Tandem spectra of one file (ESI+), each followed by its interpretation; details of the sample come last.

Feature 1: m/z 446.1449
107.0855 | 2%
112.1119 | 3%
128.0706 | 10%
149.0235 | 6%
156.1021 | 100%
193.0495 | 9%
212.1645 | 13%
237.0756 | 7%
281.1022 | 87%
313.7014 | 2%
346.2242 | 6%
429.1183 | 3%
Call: Ion formula probably C22H24NO9+. Retention 568 s.
Assigned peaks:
- 281.1022 C14H17O6+ (loss of C8H7NO3)
- 237.0756 C12H13O5+
- 193.0495 C10H9O4+
- 156.1021 C8H14NO2+
- 149.0235 C8H5O3+

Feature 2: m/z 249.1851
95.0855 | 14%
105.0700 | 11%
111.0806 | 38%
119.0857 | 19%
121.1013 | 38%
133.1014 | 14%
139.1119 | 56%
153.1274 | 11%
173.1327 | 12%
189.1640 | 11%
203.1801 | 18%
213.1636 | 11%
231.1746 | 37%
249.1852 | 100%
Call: Composition C16H25O2+; not identified further. Retention 574 s.
Assigned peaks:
- 249.1852 C16H25O2+ precursor
- 231.1746 C16H23O+ (loss of H2O)
- 213.1636 C16H21+ (loss of 2 H2O)
- 203.1801 C15H23+ (loss of CH2O2)
- 189.1640 C14H21+ (loss of C2H4O2)
- 173.1327 C13H17+ (loss of C3H8O2)
- 153.1274 C10H17O+ (loss of C6H8O)
- 139.1119 C9H15O+ (loss of C7H10O)
- 133.1014 C10H13+ (loss of C6H12O2)
- 121.1013 C9H13+ (loss of C7H12O2)
- 119.0857 C9H11+ (loss of C7H14O2)
- 111.0806 C7H11O+ (loss of C9H14O)
- 105.0700 C8H9+ (loss of C8H16O2)
- 95.0855 C7H11+ (loss of C9H14O2)

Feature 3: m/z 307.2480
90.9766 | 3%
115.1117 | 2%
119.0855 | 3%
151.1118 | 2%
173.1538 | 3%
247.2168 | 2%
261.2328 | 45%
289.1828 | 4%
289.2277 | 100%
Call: Unassigned. Retention 559 s.

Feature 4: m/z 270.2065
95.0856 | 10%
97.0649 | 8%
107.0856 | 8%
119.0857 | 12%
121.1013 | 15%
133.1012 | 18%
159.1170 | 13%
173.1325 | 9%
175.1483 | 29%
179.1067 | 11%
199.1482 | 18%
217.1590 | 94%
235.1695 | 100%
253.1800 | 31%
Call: Likely formula C15H24O3 ([M+NH4]+, ion C15H28NO3+). Retention 531 s.
Assigned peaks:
- 253.1800 C15H25O3+ (loss of NH3)
- 235.1695 C15H23O2+ (loss of H2O + NH3)
- 217.1590 C15H21O+ (loss of 2 H2O + NH3)
- 199.1482 C15H19+ (loss of H9NO3)
- 175.1483 C13H19+ (loss of C2H9NO3)
- 173.1325 C13H17+ (loss of C2H11NO3)
- 159.1170 C12H15+ (loss of C3H13NO3)
- 133.1012 C10H13+ (loss of C5H15NO3)
- 121.1013 C9H13+ (loss of C6H15NO3)
- 119.0857 C9H11+ (loss of C6H17NO3)
- 107.0856 C8H11+ (loss of C7H17NO3)
- 97.0649 C6H9O+ (loss of C9H19NO2)
- 95.0856 C7H11+ (loss of C8H17NO3)

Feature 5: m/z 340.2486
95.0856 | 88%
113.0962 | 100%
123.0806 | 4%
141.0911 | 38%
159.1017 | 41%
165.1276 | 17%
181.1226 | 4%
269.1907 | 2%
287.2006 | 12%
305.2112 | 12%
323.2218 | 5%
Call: Composition C19H34NO4+; not identified further. Retention 578 s.
Assigned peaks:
- 323.2218 C19H31O4+ (loss of NH3)
- 305.2112 C19H29O3+ (loss of H2O + NH3)
- 287.2006 C19H27O2+ (loss of 2 H2O + NH3)
- 165.1276 C11H17O+ (loss of C8H17NO3)
- 159.1017 C8H15O3+ (loss of C11H19NO)
- 141.0911 C8H13O2+ (loss of C11H21NO2)
- 123.0806 C8H11O+
- 113.0962 C7H13O+
- 95.0856 C7H11+

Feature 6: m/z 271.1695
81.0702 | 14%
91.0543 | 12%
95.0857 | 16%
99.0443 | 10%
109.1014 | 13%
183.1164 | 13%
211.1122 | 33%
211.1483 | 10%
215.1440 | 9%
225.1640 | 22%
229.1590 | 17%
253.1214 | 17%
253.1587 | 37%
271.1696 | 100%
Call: Composition C18H23O2+; not identified further. Retention 592 s.
Assigned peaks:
- 271.1696 C18H23O2+ precursor
- 253.1587 C18H21O+ (loss of H2O)
- 229.1590 C16H21O+ (loss of C2H2O)
- 225.1640 C17H21+ (loss of CH2O2)
- 215.1440 C15H19O+ (loss of C3H4O)
- 211.1483 C16H19+ (loss of C2H4O2)
- 211.1122 C15H15O+ (loss of C3H8O)
- 183.1164 C14H15+ (loss of C4H8O2)
- 109.1014 C8H13+ (loss of C10H10O2)
- 99.0443 C5H7O2+ (loss of C13H16)
- 95.0857 C7H11+ (loss of C11H12O2)
- 91.0543 C7H7+ (loss of C11H16O2)
- 81.0702 C6H9+ (loss of C12H14O2)

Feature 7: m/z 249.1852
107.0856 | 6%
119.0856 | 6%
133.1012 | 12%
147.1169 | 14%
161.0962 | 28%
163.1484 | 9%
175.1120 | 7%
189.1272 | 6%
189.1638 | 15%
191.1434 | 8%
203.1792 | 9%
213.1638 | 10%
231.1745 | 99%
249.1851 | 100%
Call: Likely formula C16H24O2 ([M+H]+, ion C16H25O2+). Retention 554 s.
Assigned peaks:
- 249.1851 C16H25O2+ precursor
- 231.1745 C16H23O+ (loss of H2O)
- 213.1638 C16H21+ (loss of 2 H2O)
- 203.1792 C15H23+ (loss of CH2O2)
- 191.1434 C13H19O+ (loss of C3H6O)
- 189.1638 C14H21+ (loss of C2H4O2)
- 189.1272 C13H17O+ (loss of C3H8O)
- 175.1120 C12H15O+ (loss of C4H10O)
- 163.1484 C12H19+ (loss of C4H6O2)
- 161.0962 C11H13O+ (loss of C5H12O)
- 147.1169 C11H15+ (loss of C5H10O2)
- 133.1012 C10H13+ (loss of C6H12O2)
- 119.0856 C9H11+ (loss of C7H14O2)
- 107.0856 C8H11+ (loss of C8H14O2)

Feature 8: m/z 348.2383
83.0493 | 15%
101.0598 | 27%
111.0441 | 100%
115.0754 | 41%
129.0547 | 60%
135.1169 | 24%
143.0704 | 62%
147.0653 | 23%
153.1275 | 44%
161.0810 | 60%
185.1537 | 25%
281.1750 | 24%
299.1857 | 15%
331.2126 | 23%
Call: Likely formula C17H30O6 ([M+NH4]+, ion C17H34NO6+). Retention 586 s.
Assigned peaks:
- 331.2126 C17H31O6+ (loss of NH3)
- 299.1857 C16H27O5+ (loss of CH7NO)
- 281.1750 C16H25O4+ (loss of CH9NO2)
- 185.1537 C11H21O2+ (loss of C6H13NO4)
- 161.0810 C7H13O4+ (loss of C10H21NO2)
- 153.1275 C10H17O+ (loss of C7H17NO5)
- 147.0653 C6H11O4+
- 143.0704 C7H11O3+
- 135.1169 C10H15+
- 129.0547 C6H9O3+
- 115.0754 C6H11O2+
- 111.0441 C6H7O2+
- 101.0598 C5H9O2+
- 83.0493 C5H7O+

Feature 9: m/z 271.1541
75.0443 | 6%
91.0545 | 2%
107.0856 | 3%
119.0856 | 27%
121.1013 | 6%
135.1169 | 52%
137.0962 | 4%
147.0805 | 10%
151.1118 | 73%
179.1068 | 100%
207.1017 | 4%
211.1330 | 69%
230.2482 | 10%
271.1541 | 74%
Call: Composition C14H23O5+; not identified further. Retention 549 s.
Assigned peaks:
- 271.1541 C14H23O5+ precursor
- 211.1330 C12H19O3+ (loss of C2H4O2)
- 207.1017 C12H15O3+ (loss of C2H8O2)
- 179.1068 C11H15O2+ (loss of C3H8O3)
- 151.1118 C10H15O+ (loss of C4H8O4)
- 147.0805 C10H11O+ (loss of C4H12O4)
- 135.1169 C10H15+ (loss of C4H8O5)
- 121.1013 C9H13+ (loss of C5H10O5)
- 119.0856 C9H11+ (loss of C5H12O5)
- 75.0443 C3H7O2+ (loss of C11H16O3)

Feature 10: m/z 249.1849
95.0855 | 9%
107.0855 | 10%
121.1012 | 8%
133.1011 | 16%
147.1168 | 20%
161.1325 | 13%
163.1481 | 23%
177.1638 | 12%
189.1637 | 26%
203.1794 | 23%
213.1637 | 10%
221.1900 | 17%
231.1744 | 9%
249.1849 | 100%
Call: Composition C16H25O2+; not identified further. Retention 546 s.
Assigned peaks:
- 249.1849 C16H25O2+ precursor
- 231.1744 C16H23O+ (loss of H2O)
- 221.1900 C15H25O+ (loss of CO)
- 213.1637 C16H21+ (loss of 2 H2O)
- 203.1794 C15H23+ (loss of CH2O2)
- 189.1637 C14H21+ (loss of C2H4O2)
- 177.1638 C13H21+ (loss of C3H4O2)
- 163.1481 C12H19+ (loss of C4H6O2)
- 161.1325 C12H17+ (loss of C4H8O2)
- 147.1168 C11H15+ (loss of C5H10O2)
- 133.1011 C10H13+ (loss of C6H12O2)
- 121.1012 C9H13+ (loss of C7H12O2)
- 107.0855 C8H11+ (loss of C8H14O2)
- 95.0855 C7H11+ (loss of C9H14O2)

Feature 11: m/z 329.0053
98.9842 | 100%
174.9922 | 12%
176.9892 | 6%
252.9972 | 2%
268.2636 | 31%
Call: No confident match or formula. Retention 571 s.

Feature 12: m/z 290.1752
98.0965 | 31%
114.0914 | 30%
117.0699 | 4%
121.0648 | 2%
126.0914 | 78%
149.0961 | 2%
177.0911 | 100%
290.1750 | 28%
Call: Composition C17H24NO3+; not identified further. Retention 544 s.
Assigned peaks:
- 290.1750 C17H24NO3+ precursor
- 177.0911 C11H13O2+ (loss of C6H11NO)
- 126.0914 C7H12NO+ (loss of C10H12O2)
- 114.0914 C6H12NO+ (loss of C11H12O2)
- 98.0965 C6H12N+ (loss of C11H12O3)

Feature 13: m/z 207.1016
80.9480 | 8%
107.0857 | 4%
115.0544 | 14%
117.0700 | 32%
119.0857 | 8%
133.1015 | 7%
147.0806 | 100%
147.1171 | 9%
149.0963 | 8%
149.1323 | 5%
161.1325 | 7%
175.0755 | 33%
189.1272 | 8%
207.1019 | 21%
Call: Composition C12H15O3+; not identified further. Retention 551 s.
Assigned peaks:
- 207.1019 C12H15O3+ precursor
- 175.0755 C11H11O2+ (loss of CH4O)
- 149.0963 C10H13O+ (loss of C2H2O2)
- 147.0806 C10H11O+ (loss of C2H4O2)
- 133.1015 C10H13+ (loss of C2H2O3)
- 119.0857 C9H11+ (loss of C3H4O3)
- 117.0700 C9H9+ (loss of C3H6O3)
- 115.0544 C9H7+ (loss of C3H8O3)
- 107.0857 C8H11+ (loss of C4H4O3)

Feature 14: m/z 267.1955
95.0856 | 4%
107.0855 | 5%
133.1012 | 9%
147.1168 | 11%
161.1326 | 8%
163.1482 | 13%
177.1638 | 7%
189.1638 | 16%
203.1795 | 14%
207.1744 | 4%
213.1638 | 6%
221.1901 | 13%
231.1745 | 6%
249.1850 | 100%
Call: Likely formula C16H26O3 ([M+H]+, ion C16H27O3+). Retention 547 s.
Assigned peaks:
- 249.1850 C16H25O2+ (loss of H2O)
- 231.1745 C16H23O+ (loss of 2 H2O)
- 221.1901 C15H25O+ (loss of CH2O2)
- 213.1638 C16H21+ (loss of 3 H2O)
- 207.1744 C14H23O+ (loss of C2H4O2)
- 203.1795 C15H23+ (loss of CH2O2 + H2O)
- 189.1638 C14H21+ (loss of C2H6O3)
- 177.1638 C13H21+ (loss of C3H6O3)
- 163.1482 C12H19+ (loss of C4H8O3)
- 161.1326 C12H17+ (loss of C4H10O3)
- 147.1168 C11H15+ (loss of C5H12O3)
- 133.1012 C10H13+ (loss of C6H14O3)
- 107.0855 C8H11+ (loss of C8H16O3)
- 95.0856 C7H11+ (loss of C9H16O3)

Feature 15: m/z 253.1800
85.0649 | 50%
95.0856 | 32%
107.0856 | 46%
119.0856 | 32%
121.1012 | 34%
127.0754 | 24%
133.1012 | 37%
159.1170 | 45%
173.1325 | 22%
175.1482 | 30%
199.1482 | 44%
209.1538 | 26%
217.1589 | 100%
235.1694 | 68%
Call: Composition C15H25O3+; not identified further. Retention 538 s.
Assigned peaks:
- 235.1694 C15H23O2+ (loss of H2O)
- 217.1589 C15H21O+ (loss of 2 H2O)
- 209.1538 C13H21O2+ (loss of C2H4O)
- 199.1482 C15H19+ (loss of 3 H2O)
- 175.1482 C13H19+ (loss of C2H6O3)
- 173.1325 C13H17+ (loss of C2H8O3)
- 159.1170 C12H15+ (loss of C3H10O3)
- 133.1012 C10H13+ (loss of C5H12O3)
- 127.0754 C7H11O2+ (loss of C8H14O)
- 121.1012 C9H13+ (loss of C6H12O3)
- 119.0856 C9H11+ (loss of C6H14O3)
- 107.0856 C8H11+ (loss of C7H14O3)
- 95.0856 C7H11+ (loss of C8H14O3)
- 85.0649 C5H9O+ (loss of C10H16O2)

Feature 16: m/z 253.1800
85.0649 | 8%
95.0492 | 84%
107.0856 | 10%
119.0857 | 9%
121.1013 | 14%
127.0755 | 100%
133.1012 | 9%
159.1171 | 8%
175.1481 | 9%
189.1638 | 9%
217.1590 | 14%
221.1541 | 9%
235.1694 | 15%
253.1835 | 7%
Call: Likely formula C15H24O3 ([M+H]+, ion C15H25O3+). Retention 543 s.
Assigned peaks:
- 235.1694 C15H23O2+ (loss of H2O)
- 221.1541 C14H21O2+ (loss of CH4O)
- 217.1590 C15H21O+ (loss of 2 H2O)
- 189.1638 C14H21+ (loss of CH2O2 + H2O)
- 175.1481 C13H19+ (loss of C2H6O3)
- 159.1171 C12H15+ (loss of C3H10O3)
- 133.1012 C10H13+ (loss of C5H12O3)
- 127.0755 C7H11O2+ (loss of C8H14O)
- 121.1013 C9H13+ (loss of C6H12O3)
- 119.0857 C9H11+ (loss of C6H14O3)
- 107.0856 C8H11+ (loss of C7H14O3)
- 95.0492 C6H7O+ (loss of C9H18O2)
- 85.0649 C5H9O+ (loss of C10H16O2)

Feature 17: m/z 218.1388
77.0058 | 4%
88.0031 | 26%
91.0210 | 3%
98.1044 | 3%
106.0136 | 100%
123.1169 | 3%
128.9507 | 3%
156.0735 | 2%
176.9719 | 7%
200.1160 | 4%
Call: Composition C10H20NO4+; not identified further. Retention 536 s.
Assigned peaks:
- 106.0136 C2H4NO4+ (loss of C8H16)
- 88.0031 C2H2NO3+ (loss of C8H18O)

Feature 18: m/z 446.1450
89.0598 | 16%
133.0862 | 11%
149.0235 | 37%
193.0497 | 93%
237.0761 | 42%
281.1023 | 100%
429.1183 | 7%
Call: Composition C22H24NO9+; not identified further. Class: Carboxylic acids and derivatives. Retention 555 s.
Assigned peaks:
- 429.1183 C22H21O9+ (loss of NH3)
- 281.1023 C14H17O6+ (loss of C8H7NO3)
- 237.0761 C12H13O5+
- 193.0497 C10H9O4+
- 149.0235 C8H5O3+
- 133.0862 C6H13O3+
- 89.0598 C4H9O2+

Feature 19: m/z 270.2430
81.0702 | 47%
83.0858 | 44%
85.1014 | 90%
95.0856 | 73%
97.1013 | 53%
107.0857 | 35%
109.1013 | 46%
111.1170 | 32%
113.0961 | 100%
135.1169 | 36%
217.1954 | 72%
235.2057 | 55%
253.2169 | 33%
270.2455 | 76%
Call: Unknown. Retention 599 s.

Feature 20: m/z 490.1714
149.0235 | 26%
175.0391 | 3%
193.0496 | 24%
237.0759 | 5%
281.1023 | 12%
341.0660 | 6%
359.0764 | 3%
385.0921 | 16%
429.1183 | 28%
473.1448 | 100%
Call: Likely formula C24H24O10 ([M+NH4]+, ion C24H28NO10+). Class: Carboxylic acids and derivatives. Retention 559 s.
Ranked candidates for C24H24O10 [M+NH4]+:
- O=C1OCCOCCOC(=O)c2ccc(cc2)C(=O)OCCOCCOC(=O)c2ccc1cc2 0.22
- O=C1OCCOCCOC(=O)c2cccc(c2)C(=O)OCCOCCOC(=O)c2cccc1c2 0.13
- O=C1OCCOCCOC(=O)c2ccccc2C(=O)OCCOCCOC(=O)c2ccccc21 0.05
- other 0.60
Assigned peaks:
- 473.1448 C24H25O10+ (loss of NH3)
- 429.1183 C22H21O9+ (loss of C2H7NO)
- 385.0921 C20H17O8+ (loss of C4H11NO2)
- 341.0660 C18H13O7+ (loss of C6H15NO3)
- 281.1023 C14H17O6+
- 237.0759 C12H13O5+
- 193.0496 C10H9O4+
- 149.0235 C8H5O3+

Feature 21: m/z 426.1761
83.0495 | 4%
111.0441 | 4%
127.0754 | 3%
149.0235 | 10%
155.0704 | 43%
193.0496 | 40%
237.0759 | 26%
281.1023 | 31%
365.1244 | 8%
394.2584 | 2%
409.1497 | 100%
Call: Likely formula C20H24O9 ([M+NH4]+, ion C20H28NO9+). Retention 535 s.
Ranked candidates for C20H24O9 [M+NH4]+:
- O=C1CCCCC(=O)OCCOC(=O)c2cccc(c2)C(=O)OCCOCCO1 0.10
- O=C1CCCCC(=O)OCCOC(=O)c2ccccc2C(=O)OCCOCCO1 0.05
- other 0.85
Assigned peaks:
- 409.1497 C20H25O9+ (loss of NH3)
- 365.1244 C18H21O8+ (loss of C2H7NO)
- 281.1023 C14H17O6+ (loss of C6H11NO3)
- 237.0759 C12H13O5+ (loss of C8H15NO4)
- 193.0496 C10H9O4+
- 155.0704 C8H11O3+
- 149.0235 C8H5O3+

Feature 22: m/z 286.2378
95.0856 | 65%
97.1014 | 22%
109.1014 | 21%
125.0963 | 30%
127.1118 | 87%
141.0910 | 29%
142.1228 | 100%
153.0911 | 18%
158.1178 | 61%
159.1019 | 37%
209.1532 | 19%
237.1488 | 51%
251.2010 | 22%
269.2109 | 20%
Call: Composition C16H32NO3+; not identified further. Retention 584 s.
Assigned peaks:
- 269.2109 C16H29O3+ (loss of NH3)
- 251.2010 C16H27O2+ (loss of H2O + NH3)
- 209.1532 C13H21O2+ (loss of C3H11NO)
- 159.1019 C8H15O3+ (loss of C8H17N)
- 158.1178 C8H16NO2+ (loss of C8H16O)
- 153.0911 C9H13O2+ (loss of C7H19NO)
- 141.0910 C8H13O2+ (loss of C8H19NO)
- 127.1118 C8H15O+ (loss of C8H17NO2)
- 125.0963 C8H13O+ (loss of C8H19NO2)
- 109.1014 C8H13+ (loss of C8H19NO3)
- 97.1014 C7H13+ (loss of C9H19NO3)
- 95.0856 C7H11+ (loss of C9H21NO3)

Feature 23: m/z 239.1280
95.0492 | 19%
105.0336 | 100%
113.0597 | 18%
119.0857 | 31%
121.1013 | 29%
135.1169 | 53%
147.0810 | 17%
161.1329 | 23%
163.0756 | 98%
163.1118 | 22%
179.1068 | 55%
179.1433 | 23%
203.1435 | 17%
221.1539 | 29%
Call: Likely formula C13H18O4 ([M+H]+, ion C13H19O4+). Retention 541 s.
Assigned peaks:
- 179.1068 C11H15O2+ (loss of C2H4O2)
- 163.1118 C11H15O+ (loss of C2H4O3)
- 163.0756 C10H11O2+ (loss of C3H8O2)
- 161.1329 C12H17+ (loss of CH2O4)
- 147.0810 C10H11O+ (loss of C3H8O3)
- 135.1169 C10H15+ (loss of C3H4O4)
- 121.1013 C9H13+ (loss of C4H6O4)
- 119.0857 C9H11+ (loss of C4H8O4)
- 113.0597 C6H9O2+ (loss of C7H10O2)
- 105.0336 C7H5O+ (loss of C6H14O3)
- 95.0492 C6H7O+ (loss of C7H12O3)

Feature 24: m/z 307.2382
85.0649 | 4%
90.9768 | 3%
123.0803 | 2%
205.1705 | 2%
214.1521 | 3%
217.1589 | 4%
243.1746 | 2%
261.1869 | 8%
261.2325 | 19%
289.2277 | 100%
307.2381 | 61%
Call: Composition C18H31N2O2+; not identified further. Retention 543 s.
Assigned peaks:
- 307.2381 C18H31N2O2+ precursor
- 289.2277 C18H29N2O+ (loss of H2O)
- 261.2325 C17H29N2+ (loss of CH2O2)
- 217.1589 C15H21O+ (loss of C3H10N2O)

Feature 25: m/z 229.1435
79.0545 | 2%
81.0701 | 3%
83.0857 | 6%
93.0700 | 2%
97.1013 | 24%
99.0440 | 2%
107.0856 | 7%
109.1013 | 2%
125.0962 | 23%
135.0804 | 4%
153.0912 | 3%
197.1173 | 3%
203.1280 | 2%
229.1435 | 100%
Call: Composition C12H21O4+; not identified further. Retention 545 s.
Assigned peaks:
- 229.1435 C12H21O4+ precursor
- 203.1280 C10H19O4+ (loss of C2H2)
- 197.1173 C11H17O3+ (loss of CH4O)
- 153.0912 C9H13O2+ (loss of C3H8O2)
- 135.0804 C9H11O+ (loss of C3H10O3)
- 125.0962 C8H13O+ (loss of C4H8O3)
- 109.1013 C8H13+ (loss of C4H8O4)
- 107.0856 C8H11+ (loss of C4H10O4)
- 99.0440 C5H7O2+ (loss of C7H14O2)
- 97.1013 C7H13+ (loss of C5H8O4)
- 93.0700 C7H9+ (loss of C5H12O4)
- 83.0857 C6H11+ (loss of C6H10O4)
- 81.0701 C6H9+ (loss of C6H12O4)
- 79.0545 C6H7+ (loss of C6H14O4)

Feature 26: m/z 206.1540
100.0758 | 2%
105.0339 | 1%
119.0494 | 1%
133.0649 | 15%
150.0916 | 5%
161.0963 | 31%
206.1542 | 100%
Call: Likely formula C13H19NO ([M+H]+, ion C13H20NO+). Retention 530 s.
Assigned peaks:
- 206.1542 C13H20NO+ precursor
- 161.0963 C11H13O+ (loss of C2H7N)
- 150.0916 C9H12NO+ (loss of C4H8)
- 133.0649 C9H9O+ (loss of C4H11N)
- 100.0758 C5H10NO+ (loss of C8H10)

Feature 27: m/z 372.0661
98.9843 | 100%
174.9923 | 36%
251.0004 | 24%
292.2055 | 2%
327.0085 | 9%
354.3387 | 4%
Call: Unassigned. Retention 567 s.

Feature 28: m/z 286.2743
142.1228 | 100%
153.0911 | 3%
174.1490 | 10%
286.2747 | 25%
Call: Composition C17H36NO2+; not identified further. Retention 555 s.
Assigned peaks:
- 286.2747 C17H36NO2+ precursor
- 174.1490 C9H20NO2+ (loss of C8H16)
- 142.1228 C8H16NO+ (loss of C9H20O)

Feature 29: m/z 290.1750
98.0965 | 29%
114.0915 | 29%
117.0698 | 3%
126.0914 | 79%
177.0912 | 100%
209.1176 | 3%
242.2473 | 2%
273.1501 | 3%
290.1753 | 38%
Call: Composition C17H24NO3+; not identified further. Retention 550 s.
Assigned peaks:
- 290.1753 C17H24NO3+ precursor
- 177.0912 C11H13O2+ (loss of C6H11NO)
- 126.0914 C7H12NO+ (loss of C10H12O2)
- 114.0915 C6H12NO+ (loss of C11H12O2)
- 98.0965 C6H12N+ (loss of C11H12O3)

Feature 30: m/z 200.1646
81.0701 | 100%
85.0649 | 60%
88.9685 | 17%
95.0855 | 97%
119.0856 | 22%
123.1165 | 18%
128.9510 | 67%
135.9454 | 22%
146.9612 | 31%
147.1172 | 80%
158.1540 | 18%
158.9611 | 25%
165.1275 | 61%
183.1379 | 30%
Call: Composition C11H22NO2+; not identified further. Retention 578 s.
Assigned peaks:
- 183.1379 C11H19O2+ (loss of NH3)
- 165.1275 C11H17O+ (loss of H2O + NH3)
- 158.1540 C9H20NO+ (loss of C2H2O)
- 147.1172 C11H15+ (loss of 2 H2O + NH3)
- 123.1165 C9H15+ (loss of C2H7NO2)
- 119.0856 C9H11+ (loss of C2H11NO2)
- 95.0855 C7H11+ (loss of C4H11NO2)
- 85.0649 C5H9O+ (loss of C6H13NO)
- 81.0701 C6H9+ (loss of C5H13NO2)

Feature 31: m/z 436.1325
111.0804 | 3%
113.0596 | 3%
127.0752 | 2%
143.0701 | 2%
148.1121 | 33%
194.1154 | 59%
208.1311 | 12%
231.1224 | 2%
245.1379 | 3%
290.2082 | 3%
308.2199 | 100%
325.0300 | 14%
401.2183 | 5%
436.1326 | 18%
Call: No annotation. Retention 557 s.

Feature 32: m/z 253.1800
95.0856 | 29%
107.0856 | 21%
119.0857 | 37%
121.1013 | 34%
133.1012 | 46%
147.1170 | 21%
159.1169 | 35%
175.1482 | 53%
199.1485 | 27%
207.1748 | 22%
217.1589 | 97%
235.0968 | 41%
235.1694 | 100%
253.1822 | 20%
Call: Composition C15H25O3+; not identified further. Retention 532 s.
Assigned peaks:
- 253.1822 C15H25O3+ precursor
- 235.1694 C15H23O2+ (loss of H2O)
- 217.1589 C15H21O+ (loss of 2 H2O)
- 207.1748 C14H23O+ (loss of CH2O2)
- 199.1485 C15H19+ (loss of 3 H2O)
- 175.1482 C13H19+ (loss of C2H6O3)
- 159.1169 C12H15+ (loss of C3H10O3)
- 147.1170 C11H15+ (loss of C4H10O3)
- 133.1012 C10H13+ (loss of C5H12O3)
- 121.1013 C9H13+ (loss of C6H12O3)
- 119.0857 C9H11+ (loss of C6H14O3)
- 107.0856 C8H11+ (loss of C7H14O3)
- 95.0856 C7H11+ (loss of C8H14O3)

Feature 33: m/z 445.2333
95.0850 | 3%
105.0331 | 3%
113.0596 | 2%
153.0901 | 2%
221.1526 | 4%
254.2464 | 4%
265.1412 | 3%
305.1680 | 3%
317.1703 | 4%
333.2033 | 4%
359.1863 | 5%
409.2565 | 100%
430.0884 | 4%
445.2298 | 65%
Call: No confident match or formula. Retention 589 s.

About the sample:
Source given for the study: environmental samples
Mass spectrometer: Q Exactive
Study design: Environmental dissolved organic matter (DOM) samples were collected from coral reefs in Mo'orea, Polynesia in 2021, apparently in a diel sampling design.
Setting: coral reef
Material: reef water dissolved organic matter
Data set: Moorea2021 Diel PearlJam Recharge
Tags: Coral reefs, DOM
Repository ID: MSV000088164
